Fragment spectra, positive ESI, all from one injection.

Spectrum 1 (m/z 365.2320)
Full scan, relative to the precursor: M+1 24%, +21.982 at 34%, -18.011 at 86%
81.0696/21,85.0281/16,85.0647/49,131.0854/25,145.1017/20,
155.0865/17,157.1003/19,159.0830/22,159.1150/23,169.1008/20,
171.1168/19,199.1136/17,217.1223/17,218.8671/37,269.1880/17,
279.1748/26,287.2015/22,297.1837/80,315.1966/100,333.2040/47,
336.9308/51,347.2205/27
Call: The ion is C21H33O5+. (p = 0.98). tR 10.5 min. Collision energy 32.
Peaks: 81.0696 = C6H9+; 85.0281 = C4H5O2+; 85.0647 = C5H9O+; 131.0854 = C10H11+; 145.1017 = C11H13+; 155.0865 = C12H11+; 157.1003 = C12H13+; 169.1008 = C13H13+; 171.1168 = C13H15+; 217.1223 = C14H17O2+; 279.1748 = C20H23O+; 287.2015 = C19H27O2+; 315.1966 = C20H27O3+

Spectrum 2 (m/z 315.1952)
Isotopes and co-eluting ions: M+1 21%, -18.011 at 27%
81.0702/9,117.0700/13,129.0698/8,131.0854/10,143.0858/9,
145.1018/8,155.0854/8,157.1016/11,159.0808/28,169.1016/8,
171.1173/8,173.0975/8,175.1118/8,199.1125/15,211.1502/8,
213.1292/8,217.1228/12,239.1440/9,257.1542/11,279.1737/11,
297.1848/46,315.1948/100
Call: The ion is C20H27O3+. (p = 1.00). tR 10.5 min. Collision energy 32.
Peaks: 81.0702 = C6H9+; 117.0700 = C9H9+; 129.0698 = C10H9+; 131.0854 = C10H11+; 143.0858 = C11H11+; 145.1018 = C11H13+; 155.0854 = C12H11+; 157.1016 = C12H13+; 159.0808 = C11H11O+; 169.1016 = C13H13+; 171.1173 = C13H15+; 175.1118 = C12H15O+; 199.1125 = C14H15O+; 217.1228 = C14H17O2+; 239.1440 = C17H19O+; 257.1542 = C17H21O2+; 279.1737 = C20H23O+; 297.1848 = C20H25O2+; 315.1948 = C20H27O3+ precursor

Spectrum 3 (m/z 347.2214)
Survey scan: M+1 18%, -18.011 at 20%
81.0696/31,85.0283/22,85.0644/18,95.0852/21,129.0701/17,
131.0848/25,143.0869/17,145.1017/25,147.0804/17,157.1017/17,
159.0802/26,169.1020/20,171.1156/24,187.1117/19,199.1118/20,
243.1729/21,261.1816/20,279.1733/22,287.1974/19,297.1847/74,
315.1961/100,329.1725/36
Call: The ion is C21H31O4+. (p = 1.00). tR 10.5 min. Collision energy 32.
Peaks: 81.0696 = C6H9+; 85.0283 = C4H5O2+; 85.0644 = C5H9O+; 95.0852 = C7H11+; 129.0701 = C10H9+; 131.0848 = C10H11+; 145.1017 = C11H13+; 147.0804 = C10H11O+; 157.1017 = C12H13+; 159.0802 = C11H11O+; 169.1020 = C13H13+; 187.1117 = C13H15O+; 199.1118 = C14H15O+; 297.1847 = C20H25O2+; 315.1961 = C20H27O3+

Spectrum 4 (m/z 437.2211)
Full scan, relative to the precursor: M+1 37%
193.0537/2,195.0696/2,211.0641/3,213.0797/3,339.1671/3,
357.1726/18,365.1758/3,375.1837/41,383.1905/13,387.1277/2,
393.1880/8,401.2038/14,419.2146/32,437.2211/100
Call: Unknown. tR 10.5 min. Collision energy 32.

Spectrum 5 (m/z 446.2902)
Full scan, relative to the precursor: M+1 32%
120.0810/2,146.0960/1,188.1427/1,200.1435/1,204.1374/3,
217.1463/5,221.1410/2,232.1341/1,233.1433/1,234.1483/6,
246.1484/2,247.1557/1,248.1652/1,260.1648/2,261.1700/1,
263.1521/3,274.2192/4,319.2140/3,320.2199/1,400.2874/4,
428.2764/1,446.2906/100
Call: The ion is C26H40NO5+. (p = 0.91). tR 10.5 min. Collision energy 32.
Peaks: 120.0810 = C8H10N+; 146.0960 = C10H12N+; 188.1427 = C13H18N+; 200.1435 = C14H18N+; 217.1463 = C14H19NO+•; 232.1341 = C14H18NO2+; 234.1483 = C14H20NO2+; 246.1484 = C15H20NO2+; 248.1652 = C15H22NO2+; 260.1648 = C16H22NO2+; 263.1521 = C15H21NO3+•; 319.2140 = C19H29NO3+•; 446.2906 = C26H40NO5+ precursor

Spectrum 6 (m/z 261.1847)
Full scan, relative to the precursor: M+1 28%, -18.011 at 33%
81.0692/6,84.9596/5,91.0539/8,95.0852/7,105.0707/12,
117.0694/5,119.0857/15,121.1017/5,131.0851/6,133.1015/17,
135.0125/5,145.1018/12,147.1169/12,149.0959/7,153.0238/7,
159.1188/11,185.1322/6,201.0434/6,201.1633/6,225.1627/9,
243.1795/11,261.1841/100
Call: The ion is C17H25O2+. (p = 0.99). tR 10.5 min. Collision energy 32.
Peaks: 81.0692 = C6H9+; 91.0539 = C7H7+; 95.0852 = C7H11+; 105.0707 = C8H9+; 117.0694 = C9H9+; 119.0857 = C9H11+; 121.1017 = C9H13+; 131.0851 = C10H11+; 133.1015 = C10H13+; 145.1018 = C11H13+; 147.1169 = C11H15+; 149.0959 = C10H13O+; 185.1322 = C14H17+; 201.1633 = C15H21+; 261.1841 = C17H25O2+ precursor

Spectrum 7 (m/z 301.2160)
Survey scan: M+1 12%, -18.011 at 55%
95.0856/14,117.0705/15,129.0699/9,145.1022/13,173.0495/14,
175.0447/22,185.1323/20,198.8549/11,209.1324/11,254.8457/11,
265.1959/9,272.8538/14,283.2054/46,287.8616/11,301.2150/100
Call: The ion is C20H29O2+. (p = 0.90). tR 10.5 min. Collision energy 32.
Peaks: 95.0856 = C7H11+; 117.0705 = C9H9+; 129.0699 = C10H9+; 145.1022 = C11H13+; 185.1323 = C14H17+; 265.1959 = C20H25+; 283.2054 = C20H27O+; 301.2150 = C20H29O2+ precursor

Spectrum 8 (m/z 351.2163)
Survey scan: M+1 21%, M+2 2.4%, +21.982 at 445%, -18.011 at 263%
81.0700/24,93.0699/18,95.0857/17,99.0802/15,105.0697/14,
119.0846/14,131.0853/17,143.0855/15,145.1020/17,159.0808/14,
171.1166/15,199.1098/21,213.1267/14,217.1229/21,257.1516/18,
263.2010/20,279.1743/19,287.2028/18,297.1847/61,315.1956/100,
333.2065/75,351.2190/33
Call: The ion is C20H31O5+. (p = 1.00). tR 10.5 min. Collision energy 32.
Peaks: 81.0700 = C6H9+; 93.0699 = C7H9+; 95.0857 = C7H11+; 99.0802 = C6H11O+; 105.0697 = C8H9+; 131.0853 = C10H11+; 143.0855 = C11H11+; 145.1020 = C11H13+; 159.0808 = C11H11O+; 171.1166 = C13H15+; 217.1229 = C14H17O2+; 263.2010 = C17H27O2+; 279.1743 = C20H23O+; 297.1847 = C20H25O2+; 315.1956 = C20H27O3+; 333.2065 = C20H29O4+; 351.2190 = C20H31O5+ precursor

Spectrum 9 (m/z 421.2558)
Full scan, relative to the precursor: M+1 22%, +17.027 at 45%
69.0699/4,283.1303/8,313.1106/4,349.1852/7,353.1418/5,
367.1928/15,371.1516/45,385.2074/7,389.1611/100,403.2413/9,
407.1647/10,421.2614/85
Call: Unassigned. tR 10.5 min. Collision energy 32.

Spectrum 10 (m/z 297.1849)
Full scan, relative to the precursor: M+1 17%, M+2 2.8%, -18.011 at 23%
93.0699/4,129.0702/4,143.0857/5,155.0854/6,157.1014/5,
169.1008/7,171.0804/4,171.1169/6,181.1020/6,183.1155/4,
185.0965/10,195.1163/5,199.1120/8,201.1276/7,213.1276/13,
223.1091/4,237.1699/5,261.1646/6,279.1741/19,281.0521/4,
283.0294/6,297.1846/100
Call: The ion is C20H25O2+. (p = 1.00). tR 10.5 min. Collision energy 32.
Peaks: 93.0699 = C7H9+; 129.0702 = C10H9+; 143.0857 = C11H11+; 155.0854 = C12H11+; 157.1014 = C12H13+; 169.1008 = C13H13+; 171.0804 = C12H11O+; 171.1169 = C13H15+; 181.1020 = C14H13+; 185.0965 = C13H13O+; 195.1163 = C15H15+; 199.1120 = C14H15O+; 201.1276 = C14H17O+; 213.1276 = C15H17O+; 261.1646 = C20H21+; 279.1741 = C20H23O+; 297.1846 = C20H25O2+ precursor

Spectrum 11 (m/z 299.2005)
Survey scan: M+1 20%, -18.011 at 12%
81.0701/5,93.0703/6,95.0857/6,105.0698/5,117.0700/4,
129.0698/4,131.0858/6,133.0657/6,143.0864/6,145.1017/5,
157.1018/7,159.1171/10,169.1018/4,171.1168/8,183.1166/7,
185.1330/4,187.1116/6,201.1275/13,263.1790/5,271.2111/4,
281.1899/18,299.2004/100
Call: The ion is C20H27O2+. (p = 1.00). tR 10.5 min. Collision energy 32.
Peaks: 81.0701 = C6H9+; 93.0703 = C7H9+; 95.0857 = C7H11+; 105.0698 = C8H9+; 117.0700 = C9H9+; 129.0698 = C10H9+; 131.0858 = C10H11+; 133.0657 = C9H9O+; 143.0864 = C11H11+; 145.1017 = C11H13+; 157.1018 = C12H13+; 159.1171 = C12H15+; 169.1018 = C13H13+; 171.1168 = C13H15+; 183.1166 = C14H15+; 185.1330 = C14H17+; 187.1116 = C13H15O+; 201.1275 = C14H17O+; 263.1790 = C20H23+; 281.1899 = C20H25O+; 299.2004 = C20H27O2+ precursor

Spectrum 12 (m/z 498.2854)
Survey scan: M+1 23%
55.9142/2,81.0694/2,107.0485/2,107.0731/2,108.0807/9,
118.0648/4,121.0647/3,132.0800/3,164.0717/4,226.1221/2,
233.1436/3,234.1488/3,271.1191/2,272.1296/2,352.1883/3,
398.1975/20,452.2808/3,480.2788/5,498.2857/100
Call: The ion is C29H40NO6+. Class: Carboxylic acids and derivatives. (p = 0.98). tR 10.5 min. Collision energy 32.
Peaks: 81.0694 = C6H9+; 107.0485 = C7H7O+; 108.0807 = C7H10N+; 118.0648 = C8H8N+; 121.0647 = C8H9O+; 132.0800 = C9H10N+; 226.1221 = C15H16NO+; 234.1488 = C14H20NO2+; 352.1883 = C19H28O6+•; 398.1975 = C23H28NO5+; 452.2808 = C28H38NO4+; 498.2857 = C29H40NO6+ precursor

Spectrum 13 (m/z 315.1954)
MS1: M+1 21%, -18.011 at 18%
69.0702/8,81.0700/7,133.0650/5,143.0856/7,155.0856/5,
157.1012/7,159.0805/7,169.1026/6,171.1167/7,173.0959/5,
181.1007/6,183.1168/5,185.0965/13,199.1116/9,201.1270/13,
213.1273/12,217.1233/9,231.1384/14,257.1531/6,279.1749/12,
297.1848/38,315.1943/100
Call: The ion is C20H27O3+. (p = 1.00). tR 10.6 min. Collision energy 32.
Peaks: 69.0702 = C5H9+; 81.0700 = C6H9+; 133.0650 = C9H9O+; 143.0856 = C11H11+; 155.0856 = C12H11+; 157.1012 = C12H13+; 159.0805 = C11H11O+; 171.1167 = C13H15+; 173.0959 = C12H13O+; 181.1007 = C14H13+; 183.1168 = C14H15+; 185.0965 = C13H13O+; 199.1116 = C14H15O+; 201.1270 = C14H17O+; 213.1273 = C15H17O+; 217.1233 = C14H17O2+; 231.1384 = C15H19O2+; 257.1531 = C17H21O2+; 279.1749 = C20H23O+; 297.1848 = C20H25O2+; 315.1943 = C20H27O3+ precursor

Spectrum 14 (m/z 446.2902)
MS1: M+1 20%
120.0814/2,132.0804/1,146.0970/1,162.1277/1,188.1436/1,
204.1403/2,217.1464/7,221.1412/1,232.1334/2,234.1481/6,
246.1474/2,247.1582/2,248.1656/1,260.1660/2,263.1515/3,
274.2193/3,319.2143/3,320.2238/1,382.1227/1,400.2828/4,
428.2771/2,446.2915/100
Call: The ion is C26H40NO5+. (p = 0.91). tR 10.6 min. Collision energy 32.
Peaks: 120.0814 = C8H10N+; 132.0804 = C9H10N+; 146.0970 = C10H12N+; 162.1277 = C11H16N+; 188.1436 = C13H18N+; 217.1464 = C14H19NO+•; 232.1334 = C14H18NO2+; 234.1481 = C14H20NO2+; 248.1656 = C15H22NO2+; 263.1515 = C15H21NO3+•; 319.2143 = C19H29NO3+•; 446.2915 = C26H40NO5+ precursor

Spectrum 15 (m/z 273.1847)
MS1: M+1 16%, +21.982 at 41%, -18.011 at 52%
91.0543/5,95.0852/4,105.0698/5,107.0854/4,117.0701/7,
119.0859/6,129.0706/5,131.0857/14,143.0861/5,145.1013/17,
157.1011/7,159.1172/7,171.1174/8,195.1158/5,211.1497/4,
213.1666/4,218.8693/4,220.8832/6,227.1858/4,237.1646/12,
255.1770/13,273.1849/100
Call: The ion is C18H25O2+. (p = 1.00). tR 10.6 min. Collision energy 32.
Peaks: 91.0543 = C7H7+; 95.0852 = C7H11+; 105.0698 = C8H9+; 107.0854 = C8H11+; 117.0701 = C9H9+; 119.0859 = C9H11+; 129.0706 = C10H9+; 131.0857 = C10H11+; 143.0861 = C11H11+; 145.1013 = C11H13+; 157.1011 = C12H13+; 159.1172 = C12H15+; 171.1174 = C13H15+; 237.1646 = C18H21+; 273.1849 = C18H25O2+ precursor

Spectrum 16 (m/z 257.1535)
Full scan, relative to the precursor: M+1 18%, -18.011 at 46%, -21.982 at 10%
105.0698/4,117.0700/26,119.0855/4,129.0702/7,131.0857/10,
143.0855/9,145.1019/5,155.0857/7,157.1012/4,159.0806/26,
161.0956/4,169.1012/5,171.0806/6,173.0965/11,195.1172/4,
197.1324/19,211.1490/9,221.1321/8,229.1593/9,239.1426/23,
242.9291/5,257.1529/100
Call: The ion is C17H21O2+. (p = 1.00). tR 10.6 min. Collision energy 32.
Peaks: 105.0698 = C8H9+; 117.0700 = C9H9+; 119.0855 = C9H11+; 129.0702 = C10H9+; 131.0857 = C10H11+; 143.0855 = C11H11+; 145.1019 = C11H13+; 155.0857 = C12H11+; 157.1012 = C12H13+; 159.0806 = C11H11O+; 161.0956 = C11H13O+; 169.1012 = C13H13+; 171.0806 = C12H11O+; 173.0965 = C12H13O+; 195.1172 = C15H15+; 197.1324 = C15H17+; 211.1490 = C16H19+; 221.1321 = C17H17+; 229.1593 = C16H21O+; 239.1426 = C17H19O+; 257.1529 = C17H21O2+ precursor

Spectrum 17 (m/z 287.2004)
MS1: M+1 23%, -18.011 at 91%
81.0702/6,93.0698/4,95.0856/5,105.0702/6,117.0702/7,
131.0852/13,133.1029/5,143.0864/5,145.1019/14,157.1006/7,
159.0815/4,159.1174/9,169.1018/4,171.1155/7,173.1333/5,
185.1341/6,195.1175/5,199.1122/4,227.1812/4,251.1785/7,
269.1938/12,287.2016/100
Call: The ion is C19H27O2+. (p = 0.99). tR 10.6 min. Collision energy 32.
Peaks: 81.0702 = C6H9+; 93.0698 = C7H9+; 95.0856 = C7H11+; 105.0702 = C8H9+; 117.0702 = C9H9+; 131.0852 = C10H11+; 143.0864 = C11H11+; 145.1019 = C11H13+; 157.1006 = C12H13+; 159.0815 = C11H11O+; 159.1174 = C12H15+; 169.1018 = C13H13+; 173.1333 = C13H17+; 199.1122 = C14H15O+; 287.2016 = C19H27O2+ precursor

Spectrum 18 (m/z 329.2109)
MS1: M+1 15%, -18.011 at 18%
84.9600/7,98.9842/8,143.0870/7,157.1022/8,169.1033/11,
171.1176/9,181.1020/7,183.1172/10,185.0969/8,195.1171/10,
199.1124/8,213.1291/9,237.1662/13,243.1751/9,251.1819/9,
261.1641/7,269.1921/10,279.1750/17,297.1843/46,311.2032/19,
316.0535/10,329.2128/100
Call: The ion is C21H29O3+. (p = 1.00). tR 10.6 min. Collision energy 32.
Ranked candidates for C21H32O5 [M+H-2H2O]+: CCC=CCC(O)C=CC1C(O)CC(=O)C1CC=CCCCC(=O)OC: 0.14; CCC=CC(O)CC=CC1C(O)CC(=O)C1CC=CCCCC(=O)OC: 0.07; not listed: 0.79
Peaks: 157.1022 = C12H13+; 171.1176 = C13H15+; 181.1020 = C14H13+; 183.1172 = C14H15+; 185.0969 = C13H13O+; 195.1171 = C15H15+; 199.1124 = C14H15O+; 243.1751 = C17H23O+; 261.1641 = C20H21+; 279.1750 = C20H23O+; 297.1843 = C20H25O2+; 329.2128 = C21H29O3+ precursor

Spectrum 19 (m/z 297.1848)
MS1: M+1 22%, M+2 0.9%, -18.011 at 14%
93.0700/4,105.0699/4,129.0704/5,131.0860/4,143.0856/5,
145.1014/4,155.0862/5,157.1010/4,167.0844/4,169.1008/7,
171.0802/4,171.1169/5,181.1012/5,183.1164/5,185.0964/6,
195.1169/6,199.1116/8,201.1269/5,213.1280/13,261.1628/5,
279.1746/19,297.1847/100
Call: The ion is C20H25O2+. (p = 1.00). tR 10.6 min. Collision energy 32.
Peaks: 93.0700 = C7H9+; 105.0699 = C8H9+; 129.0704 = C10H9+; 131.0860 = C10H11+; 143.0856 = C11H11+; 145.1014 = C11H13+; 155.0862 = C12H11+; 157.1010 = C12H13+; 169.1008 = C13H13+; 171.0802 = C12H11O+; 171.1169 = C13H15+; 181.1012 = C14H13+; 183.1164 = C14H15+; 185.0964 = C13H13O+; 195.1169 = C15H15+; 199.1116 = C14H15O+; 201.1269 = C14H17O+; 213.1280 = C15H17O+; 279.1746 = C20H23O+; 297.1847 = C20H25O2+ precursor

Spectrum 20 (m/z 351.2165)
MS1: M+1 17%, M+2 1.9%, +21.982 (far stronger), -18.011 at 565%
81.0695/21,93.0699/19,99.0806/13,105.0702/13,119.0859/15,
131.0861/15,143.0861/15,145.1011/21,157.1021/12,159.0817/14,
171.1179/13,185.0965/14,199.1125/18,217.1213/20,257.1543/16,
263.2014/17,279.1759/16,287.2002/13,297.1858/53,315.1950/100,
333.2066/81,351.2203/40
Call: The ion is C20H31O5+. (p = 1.00). tR 10.6 min. Collision energy 32.
Peaks: 81.0695 = C6H9+; 93.0699 = C7H9+; 99.0806 = C6H11O+; 105.0702 = C8H9+; 119.0859 = C9H11+; 131.0861 = C10H11+; 143.0861 = C11H11+; 145.1011 = C11H13+; 157.1021 = C12H13+; 185.0965 = C13H13O+; 257.1543 = C17H21O2+; 263.2014 = C17H27O2+; 287.2002 = C19H27O2+; 297.1858 = C20H25O2+; 315.1950 = C20H27O3+; 333.2066 = C20H29O4+; 351.2203 = C20H31O5+ precursor

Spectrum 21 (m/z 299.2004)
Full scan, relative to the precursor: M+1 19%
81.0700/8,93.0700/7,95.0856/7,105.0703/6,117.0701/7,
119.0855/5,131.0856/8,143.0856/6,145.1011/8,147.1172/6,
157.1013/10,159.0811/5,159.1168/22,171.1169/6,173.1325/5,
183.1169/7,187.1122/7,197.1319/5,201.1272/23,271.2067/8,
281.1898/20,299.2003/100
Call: The ion is C20H27O2+. (p = 1.00). tR 10.6 min. Collision energy 32.
Peaks: 81.0700 = C6H9+; 93.0700 = C7H9+; 95.0856 = C7H11+; 105.0703 = C8H9+; 117.0701 = C9H9+; 119.0855 = C9H11+; 131.0856 = C10H11+; 143.0856 = C11H11+; 145.1011 = C11H13+; 147.1172 = C11H15+; 157.1013 = C12H13+; 159.0811 = C11H11O+; 159.1168 = C12H15+; 171.1169 = C13H15+; 173.1325 = C13H17+; 183.1169 = C14H15+; 187.1122 = C13H15O+; 197.1319 = C15H17+; 201.1272 = C14H17O+; 271.2067 = C19H27O+; 281.1898 = C20H25O+; 299.2003 = C20H27O2+ precursor

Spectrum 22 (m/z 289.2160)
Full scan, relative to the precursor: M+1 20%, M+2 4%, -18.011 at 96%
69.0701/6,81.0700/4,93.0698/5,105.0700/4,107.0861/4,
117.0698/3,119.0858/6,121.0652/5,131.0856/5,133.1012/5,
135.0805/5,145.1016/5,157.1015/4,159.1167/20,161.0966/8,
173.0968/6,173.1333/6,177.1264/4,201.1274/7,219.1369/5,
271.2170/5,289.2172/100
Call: The ion is C19H29O2+. (p = 1.00). tR 10.6 min. Collision energy 32.
Peaks: 69.0701 = C5H9+; 81.0700 = C6H9+; 93.0698 = C7H9+; 105.0700 = C8H9+; 107.0861 = C8H11+; 117.0698 = C9H9+; 119.0858 = C9H11+; 121.0652 = C8H9O+; 131.0856 = C10H11+; 133.1012 = C10H13+; 135.0805 = C9H11O+; 145.1016 = C11H13+; 157.1015 = C12H13+; 159.1167 = C12H15+; 161.0966 = C11H13O+; 173.0968 = C12H13O+; 173.1333 = C13H17+; 201.1274 = C14H17O+; 289.2172 = C19H29O2+ precursor

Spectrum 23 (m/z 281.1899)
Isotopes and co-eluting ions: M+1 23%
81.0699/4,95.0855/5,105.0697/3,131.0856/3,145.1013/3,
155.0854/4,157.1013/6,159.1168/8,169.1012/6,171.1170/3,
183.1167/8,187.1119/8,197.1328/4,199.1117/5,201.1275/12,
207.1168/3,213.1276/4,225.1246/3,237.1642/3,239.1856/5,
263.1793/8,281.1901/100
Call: The ion is C20H25O+. (p = 0.97). tR 10.6 min. Collision energy 32.
Peaks: 81.0699 = C6H9+; 95.0855 = C7H11+; 105.0697 = C8H9+; 131.0856 = C10H11+; 145.1013 = C11H13+; 155.0854 = C12H11+; 157.1013 = C12H13+; 159.1168 = C12H15+; 169.1012 = C13H13+; 171.1170 = C13H15+; 183.1167 = C14H15+; 187.1119 = C13H15O+; 197.1328 = C15H17+; 199.1117 = C14H15O+; 201.1275 = C14H17O+; 207.1168 = C16H15+; 213.1276 = C15H17O+; 237.1642 = C18H21+; 263.1793 = C20H23+; 281.1901 = C20H25O+ precursor

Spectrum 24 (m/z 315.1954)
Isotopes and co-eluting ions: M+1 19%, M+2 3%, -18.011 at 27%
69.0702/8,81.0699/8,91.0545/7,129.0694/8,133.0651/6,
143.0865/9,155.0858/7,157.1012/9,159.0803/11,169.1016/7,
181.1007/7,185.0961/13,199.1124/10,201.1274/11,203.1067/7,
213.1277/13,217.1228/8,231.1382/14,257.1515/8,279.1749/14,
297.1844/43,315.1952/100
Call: The ion is C20H27O3+. (p = 1.00). tR 10.6 min. Collision energy 32.
Peaks: 69.0702 = C5H9+; 81.0699 = C6H9+; 91.0545 = C7H7+; 129.0694 = C10H9+; 133.0651 = C9H9O+; 143.0865 = C11H11+; 155.0858 = C12H11+; 157.1012 = C12H13+; 159.0803 = C11H11O+; 169.1016 = C13H13+; 181.1007 = C14H13+; 185.0961 = C13H13O+; 199.1124 = C14H15O+; 201.1274 = C14H17O+; 203.1067 = C13H15O2+; 213.1277 = C15H17O+; 217.1228 = C14H17O2+; 231.1382 = C15H19O2+; 279.1749 = C20H23O+; 297.1844 = C20H25O2+; 315.1952 = C20H27O3+ precursor

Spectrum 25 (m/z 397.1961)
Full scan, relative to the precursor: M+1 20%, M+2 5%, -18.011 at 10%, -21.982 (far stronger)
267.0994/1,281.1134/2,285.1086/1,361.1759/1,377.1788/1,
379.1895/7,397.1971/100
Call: No annotation. tR 10.6 min. Collision energy 32.

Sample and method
Sample origin: Homo sapiens
MS platform: Thermo Q Exactive HF-X Orbitrap
Material: seminal plasma
Birth outcome: Not-live birth
Clinical group: normal semen quality
Run details: seminal quality: NSQ; chromatography: Reversed phase; Acquity UPLC HSS T3 C18 (100 x 2.1mm, 1.8um)
Data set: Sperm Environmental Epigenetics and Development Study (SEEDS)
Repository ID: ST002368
